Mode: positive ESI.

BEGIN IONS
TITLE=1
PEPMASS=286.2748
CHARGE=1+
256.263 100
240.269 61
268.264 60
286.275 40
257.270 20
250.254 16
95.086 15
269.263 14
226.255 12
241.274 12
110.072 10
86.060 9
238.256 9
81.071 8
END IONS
C17H36NO2+; most likely C17H35NO2 as [M+H]+. No structure assigned. Estimated probability 0.84. Retention time: 6.1 min.
Peaks: 81.071 = C6H9+; 86.060 = C4H8NO+; 95.086 = C7H11+; 226.255 = C15H32N+; 240.269 = C16H34N+; 250.254 = C17H32N+; 256.263 = C16H34NO+; 268.264 = C17H34NO+; 286.275 = C17H36NO2+ precursor
Candidates for C17H35NO2 [M+H]+, with the chance of each: 3-dehydro-15-methylhexadecasphinganine, CC(C)CCCCCCCCCCCC(=O)C(N)CO (0.15); 2-amino-1-hydroxyheptadecan-3-one, CCCCCCCCCCCCCCC(=O)C(N)CO (0.07); none of these (0.78)

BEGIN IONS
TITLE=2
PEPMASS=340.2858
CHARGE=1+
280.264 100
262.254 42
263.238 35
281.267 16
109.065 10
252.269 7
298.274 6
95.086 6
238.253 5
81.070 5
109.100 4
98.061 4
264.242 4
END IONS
The ion is C20H38NO3+. Estimated probability 1.00. Retention time: 6.1 min.
Peaks: 81.070 = C6H9+; 95.086 = C7H11+; 98.061 = C5H8NO+; 109.065 = C7H9O+; 109.100 = C8H13+; 238.253 = C16H32N+; 252.269 = C17H34N+; 262.254 = C18H32N+; 263.238 = C18H31O+; 280.264 = C18H34NO+; 298.274 = C18H36NO2+
Candidates for C20H37NO3 [M+H]+, with the chance of each: N-[(E,2S)-1-hydroxy-3-oxooctadec-4-en-2-yl]acetamide, CCCCCCCCCCCCCC=CC(=O)C(CO)NC(C)=O (0.39); N-(4-oxo-6-tridecyloxan-3-yl)acetamide, CCCCCCCCCCCCCC1CC(=O)C(NC(C)=O)CO1 (0.05); CCCCCCCCCCCCCC=CC(=O)C(N)COC(C)=O (in silico) (0.03); none of these (0.53)

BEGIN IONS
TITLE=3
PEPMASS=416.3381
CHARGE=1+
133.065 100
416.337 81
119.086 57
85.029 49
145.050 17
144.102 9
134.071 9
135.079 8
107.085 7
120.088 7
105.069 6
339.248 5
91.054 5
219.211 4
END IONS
CAR 16:0;O, C23H45NO5, [M+H]+; acylcarnitine by its class-specific fragments. Only the carbons, unsaturation and extra oxygens of the chain are known. Retention time: 6.2 min.
Peaks: 85.029 = C4H5O2+; 91.054 = C7H7+; 107.085 = C8H11+; 119.086 = C9H11+; 133.065 = C9H9O+; 144.102 = C7H14NO2+; 145.050 = C6H9O4+; 219.211 = C16H27+; 416.337 = C23H46NO5+ precursor

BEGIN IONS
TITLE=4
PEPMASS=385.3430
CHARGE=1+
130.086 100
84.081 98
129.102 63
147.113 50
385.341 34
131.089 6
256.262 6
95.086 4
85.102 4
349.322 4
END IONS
C22H44N2O3, seen as [M+H]+. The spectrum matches Lys-C16:0, C(CCCCC)CCCCCCCCCC(=O)NC(CCCCN)C(=O)O (MSI level 2). Alternative with the same formula: CCCCCCCCCCCCCCCC(=O)NCCCCC(N)C(=O)O. Retention time: 6.3 min.
Peaks: 84.081 = C5H10N+; 85.102 = C6H13+; 95.086 = C7H11+; 129.102 = C6H13N2O+; 130.086 = C6H12NO2+; 147.113 = C6H15N2O2+; 349.322 = C22H41N2O+; 385.341 = C22H45N2O3+ precursor

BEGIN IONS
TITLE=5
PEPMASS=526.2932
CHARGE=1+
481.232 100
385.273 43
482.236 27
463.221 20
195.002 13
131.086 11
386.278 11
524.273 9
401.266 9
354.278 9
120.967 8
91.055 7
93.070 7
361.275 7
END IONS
[M+H]+ of LPE 22:6, C27H44NO7P (rule-based lipid annotation). Retention time: 6.4 min.
Peaks: 91.055 = C7H7+; 93.070 = C7H9+; 131.086 = C10H11+; 361.275 = C23H37O3+

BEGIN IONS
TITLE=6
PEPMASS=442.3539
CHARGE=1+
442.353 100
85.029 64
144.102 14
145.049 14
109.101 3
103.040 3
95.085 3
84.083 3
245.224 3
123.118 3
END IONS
Lipid: CAR 18:1;O (C25H47NO5, [M+H]+). Only the carbons, unsaturation and extra oxygens of the chain are known. Retention time: 6.4 min.
Peaks: 85.029 = C4H5O2+; 95.085 = C7H11+; 103.040 = C4H7O3+; 109.101 = C8H13+; 123.118 = C9H15+; 144.102 = C7H14NO2+; 145.049 = C6H9O4+; 442.353 = C25H48NO5+ precursor

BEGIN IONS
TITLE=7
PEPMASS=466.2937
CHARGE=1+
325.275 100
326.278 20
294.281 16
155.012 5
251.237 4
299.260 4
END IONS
lysophosphatidylethanolamine; LPE 17:1; C22H44NO7P; [M+H]+. Retention time: 6.4 min.
Peaks: 251.237 = C17H31O+; 294.281 = C19H36NO+; 299.260 = C18H35O3+; 325.275 = C20H37O3+

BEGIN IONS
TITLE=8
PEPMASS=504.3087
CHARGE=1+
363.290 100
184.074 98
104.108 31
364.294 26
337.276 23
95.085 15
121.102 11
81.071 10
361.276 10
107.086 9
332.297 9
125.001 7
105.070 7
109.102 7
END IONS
The ion is C25H47NO7P+. Estimated probability 0.99. Retention time: 6.5 min.
Peaks: 81.071 = C6H9+; 95.085 = C7H11+; 104.108 = C5H14NO+; 105.070 = C8H9+; 107.086 = C8H11+; 109.102 = C8H13+; 121.102 = C9H13+; 125.001 = C2H6O4P+; 184.074 = C5H15NO4P+; 332.297 = C22H38NO+; 337.276 = C21H37O3+; 361.276 = C23H37O3+; 363.290 = C23H39O3+

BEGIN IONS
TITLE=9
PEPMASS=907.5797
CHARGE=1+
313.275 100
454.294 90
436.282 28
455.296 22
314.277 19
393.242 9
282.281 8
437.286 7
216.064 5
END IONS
The ion is C42H89N2O14P2+. Class: Glycerophospholipids. Estimated probability 1.00. Retention time: 6.6 min.
Peaks: 216.064 = C5H15NO6P+; 282.281 = C18H36NO+; 313.275 = C19H37O3+; 436.282 = C21H43NO6P+; 454.294 = C21H45NO7P+

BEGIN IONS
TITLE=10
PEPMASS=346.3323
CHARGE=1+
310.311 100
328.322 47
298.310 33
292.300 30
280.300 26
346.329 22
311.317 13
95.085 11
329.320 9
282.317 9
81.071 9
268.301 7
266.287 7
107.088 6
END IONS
C20H44NO3+; most likely C20H43NO3 as [M+H]+. No structure assigned. Estimated probability 0.98. Retention time: 6.6 min.
Peaks: 81.071 = C6H9+; 95.085 = C7H11+; 268.301 = C18H38N+; 280.300 = C19H38N+; 282.317 = C19H40N+; 292.300 = C20H38N+; 298.310 = C19H40NO+; 310.311 = C20H40NO+; 328.322 = C20H42NO2+; 346.329 = C20H44NO3+ precursor

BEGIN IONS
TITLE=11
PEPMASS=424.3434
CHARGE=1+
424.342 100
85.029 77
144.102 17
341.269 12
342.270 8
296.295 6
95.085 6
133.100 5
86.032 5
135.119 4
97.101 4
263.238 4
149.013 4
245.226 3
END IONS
C25H46NO4+; most likely C25H46NO4 as [M]+. No structure assigned. Class: Fatty Acyls. Estimated probability 0.92. Retention time: 6.6 min.
Peaks: 85.029 = C4H5O2+; 95.085 = C7H11+; 97.101 = C7H13+; 144.102 = C7H14NO2+; 263.238 = C18H31O+; 296.295 = C19H38NO+; 341.269 = C20H37O4+; 424.342 = C25H46NO4+ precursor

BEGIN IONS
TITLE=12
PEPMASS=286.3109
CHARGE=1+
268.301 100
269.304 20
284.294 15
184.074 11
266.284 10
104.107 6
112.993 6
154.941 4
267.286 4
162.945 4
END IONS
C18H40NO+; most likely C18H39NO as [M+H]+. No structure assigned. Class: Organonitrogen compounds. Estimated probability 0.95. Retention time: 6.6 min.
Peaks: 104.107 = C5H14NO+; 268.301 = C18H38N+

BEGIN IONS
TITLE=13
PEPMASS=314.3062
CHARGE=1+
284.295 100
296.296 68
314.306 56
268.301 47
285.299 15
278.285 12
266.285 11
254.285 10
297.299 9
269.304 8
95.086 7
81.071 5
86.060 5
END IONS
The ion is C19H40NO2+. Estimated probability 1.00. Retention time: 6.7 min.
Peaks: 81.071 = C6H9+; 86.060 = C4H8NO+; 95.086 = C7H11+; 254.285 = C17H36N+; 266.285 = C18H36N+; 268.301 = C18H38N+; 278.285 = C19H36N+; 284.295 = C18H38NO+; 296.296 = C19H38NO+; 314.306 = C19H40NO2+ precursor
Candidates for C19H39NO2 [M+H]+, with the chance of each: 2-amino-1-hydroxynonadecan-3-one, CCCCCCCCCCCCCCCCC(=O)C(N)CO (0.21); none of these (0.79)

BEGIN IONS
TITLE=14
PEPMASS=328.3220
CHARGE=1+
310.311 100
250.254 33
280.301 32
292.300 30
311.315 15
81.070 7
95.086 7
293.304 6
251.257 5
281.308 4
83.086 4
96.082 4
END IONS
C20H42NO2+; most likely C20H41NO2 as [M+H]+. No structure assigned. Estimated probability 0.94. Retention time: 6.7 min.
Peaks: 81.070 = C6H9+; 83.086 = C6H11+; 95.086 = C7H11+; 96.082 = C6H10N+; 250.254 = C17H32N+; 280.301 = C19H38N+; 292.300 = C20H38N+; 310.311 = C20H40NO+

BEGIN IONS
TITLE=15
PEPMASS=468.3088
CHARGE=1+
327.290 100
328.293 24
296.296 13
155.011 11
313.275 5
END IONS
Fragments are those of a lysophosphatidylethanolamine. Mass fits LPE 17:0, C22H46NO7P, as [M+H]+. The spectrum gives chain length, not branching or attachment site. Retention time: 6.8 min.
Peaks: 155.011 = C3H8O5P+; 296.296 = C19H38NO+; 313.275 = C19H37O3+; 327.290 = C20H39O3+

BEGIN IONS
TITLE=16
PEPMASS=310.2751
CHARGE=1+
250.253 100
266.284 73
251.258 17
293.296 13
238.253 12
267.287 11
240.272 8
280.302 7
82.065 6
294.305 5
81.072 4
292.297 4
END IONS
The ion is C19H36NO2+. Estimated probability 1.00. Retention time: 6.8 min.
Peaks: 82.065 = C5H8N+; 238.253 = C16H32N+; 250.253 = C17H32N+; 266.284 = C18H36N+

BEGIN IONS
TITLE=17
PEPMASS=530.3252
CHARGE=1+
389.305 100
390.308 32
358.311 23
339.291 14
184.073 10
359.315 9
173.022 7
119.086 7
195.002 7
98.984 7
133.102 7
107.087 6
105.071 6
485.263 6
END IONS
The ion is C27H49NO7P+. Estimated probability 1.00. Retention time: 6.8 min.
Peaks: 98.984 = H4O4P+; 105.071 = C8H9+; 107.087 = C8H11+; 119.086 = C9H11+; 133.102 = C10H13+; 173.022 = C3H10O6P+; 184.073 = C5H15NO4P+; 339.291 = C21H39O3+; 358.311 = C24H40NO+; 389.305 = C25H41O3+

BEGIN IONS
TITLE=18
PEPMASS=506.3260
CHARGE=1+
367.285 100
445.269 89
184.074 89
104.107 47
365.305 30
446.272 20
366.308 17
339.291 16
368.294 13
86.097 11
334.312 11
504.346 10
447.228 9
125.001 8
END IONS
The ion is C25H49NO7P+. Estimated probability 0.96. Retention time: 6.9 min.
Peaks: 86.097 = C5H12N+; 104.107 = C5H14NO+; 184.074 = C5H15NO4P+; 334.312 = C22H40NO+; 339.291 = C21H39O3+; 365.305 = C23H41O3+; 367.285 = C22H39O4+; 368.294 = C18H43NO4P+

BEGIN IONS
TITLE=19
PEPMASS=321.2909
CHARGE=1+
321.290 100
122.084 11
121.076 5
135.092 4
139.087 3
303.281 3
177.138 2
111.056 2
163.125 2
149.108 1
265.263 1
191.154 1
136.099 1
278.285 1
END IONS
Tentative composition C20H37N2O+. Estimated probability 0.67. Retention time: 6.9 min.
Peaks: 111.056 = C5H7N2O+; 121.076 = C7H9N2+; 122.084 = C7H10N2+•; 135.092 = C8H11N2+; 139.087 = C7H11N2O+; 149.108 = C9H13N2+; 177.138 = C11H17N2+; 191.154 = C12H19N2+; 265.263 = C17H33N2+; 278.285 = C19H36N+; 303.281 = C20H35N2+; 321.290 = C20H37N2O+ precursor

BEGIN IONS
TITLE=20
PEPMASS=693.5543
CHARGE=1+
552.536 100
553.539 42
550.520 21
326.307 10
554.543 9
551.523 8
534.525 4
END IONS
Lipid PE-Cer 35:0;O3 (C37H77N2O7P, [M+H]+); chains and positions are not fixed. Estimated probability 0.91. Retention time: 6.9 min.
Peaks: 326.307 = C20H40NO2+; 534.525 = C35H68NO2+; 550.520 = C35H68NO3+; 552.536 = C35H70NO3+

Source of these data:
Sample origin: Homo sapiens
MS platform: maXis
Preparation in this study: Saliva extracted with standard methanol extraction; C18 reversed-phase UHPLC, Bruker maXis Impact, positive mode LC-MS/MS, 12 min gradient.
Sample metadata: material: saliva; treatment: before tooth brushing; time: time point 1; extract: methanol
Project: SEED - Saliva Metabolomics
